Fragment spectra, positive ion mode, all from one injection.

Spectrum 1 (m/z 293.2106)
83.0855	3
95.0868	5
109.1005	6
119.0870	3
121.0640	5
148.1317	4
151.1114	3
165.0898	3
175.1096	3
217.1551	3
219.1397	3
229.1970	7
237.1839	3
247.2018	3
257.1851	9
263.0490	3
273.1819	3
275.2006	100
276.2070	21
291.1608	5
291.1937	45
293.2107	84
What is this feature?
The ion is C18H29O3+. Estimated probability 0.96. RT 6.5 min.
Annotated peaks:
  109.1005 = C8H13+
  121.0640 = C8H9O+
  275.2006 = C18H27O2+
  293.2107 = C18H29O3+ precursor

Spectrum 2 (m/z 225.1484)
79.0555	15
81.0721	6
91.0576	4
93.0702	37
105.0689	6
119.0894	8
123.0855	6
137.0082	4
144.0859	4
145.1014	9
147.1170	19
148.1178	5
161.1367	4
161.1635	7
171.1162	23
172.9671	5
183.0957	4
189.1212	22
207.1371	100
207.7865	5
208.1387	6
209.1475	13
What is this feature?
The ion is C13H21O3+. Estimated probability 0.99. RT 5.1 min.
Annotated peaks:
  79.0555 = C6H7+
  93.0702 = C7H9+
  105.0689 = C8H9+
  145.1014 = C11H13+
  147.1170 = C11H15+
  171.1162 = C13H15+
  207.1371 = C13H19O2+

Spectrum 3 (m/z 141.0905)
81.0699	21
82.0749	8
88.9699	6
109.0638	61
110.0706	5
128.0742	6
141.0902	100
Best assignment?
The ion is C8H13O2+. Estimated probability 0.99. RT 4.6 min.
Annotated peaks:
  81.0699 = C6H9+
  109.0638 = C7H9O+
  141.0902 = C8H13O2+ precursor

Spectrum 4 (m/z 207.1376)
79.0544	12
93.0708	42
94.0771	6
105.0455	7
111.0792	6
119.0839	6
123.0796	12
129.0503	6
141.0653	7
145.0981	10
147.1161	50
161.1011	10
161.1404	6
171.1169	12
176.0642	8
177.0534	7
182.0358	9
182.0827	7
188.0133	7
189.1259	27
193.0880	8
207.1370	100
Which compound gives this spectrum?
The ion is C13H19O2+. Estimated probability 0.98. RT 5.1 min.
Annotated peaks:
  79.0544 = C6H7+
  93.0708 = C7H9+
  111.0792 = C7H11O+
  119.0839 = C9H11+
  123.0796 = C8H11O+
  147.1161 = C11H15+
  171.1169 = C13H15+
  189.1259 = C13H17O+
  207.1370 = C13H19O2+ precursor

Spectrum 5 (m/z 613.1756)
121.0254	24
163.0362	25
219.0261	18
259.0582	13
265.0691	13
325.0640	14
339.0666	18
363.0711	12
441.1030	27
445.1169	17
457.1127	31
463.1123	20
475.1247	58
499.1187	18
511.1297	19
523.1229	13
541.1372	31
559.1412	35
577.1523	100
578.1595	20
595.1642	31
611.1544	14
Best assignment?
Ion C27H33O16+, likely [M+H]+ of C27H32O16; structure open. Estimated probability 0.95. RT 1.5 min.
Annotated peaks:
  219.0261 = C11H7O5+
  259.0582 = C14H11O5+
  265.0691 = C13H13O6+
  339.0666 = C15H15O9+
  363.0711 = C17H15O9+
  441.1030 = C19H21O12+
  445.1169 = C15H25O15+
  457.1127 = C16H25O15+
  499.1187 = C25H23O11+
  511.1297 = C19H27O16+
  541.1372 = C27H25O12+
  559.1412 = C27H27O13+
  577.1523 = C27H29O14+
  595.1642 = C27H31O15+
Candidates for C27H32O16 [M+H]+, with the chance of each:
  O=C(CC(=O)c1c(O)c(C2OC(CO)C(O)C(O)C2O)c(O)c(C2OC(CO)C(O)C(O)C2O)c1O)c1ccc(O)cc1, p=0.15
  O=C1CC(O)(c2ccc(O)cc2)Oc2c1c(O)c(C1OC(CO)C(O)C(O)C1O)c(O)c2C1OC(CO)C(O)C(O)C1O, p=0.10
  other, p=0.75

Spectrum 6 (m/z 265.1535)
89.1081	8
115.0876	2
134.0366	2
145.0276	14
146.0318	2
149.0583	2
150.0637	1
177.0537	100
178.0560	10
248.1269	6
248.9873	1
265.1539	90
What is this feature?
The ion is C14H21N2O3+. Estimated probability 1.00. RT 1.3 min.
Annotated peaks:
  89.1081 = C4H13N2+
  145.0276 = C9H5O2+
  177.0537 = C10H9O3+
  248.1269 = C14H18NO3+
  265.1539 = C14H21N2O3+ precursor

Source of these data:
Species: Citrus sinensis
Acquired on: maXis 4G
Material: leaf
Extract: ethanol (100%)
Study: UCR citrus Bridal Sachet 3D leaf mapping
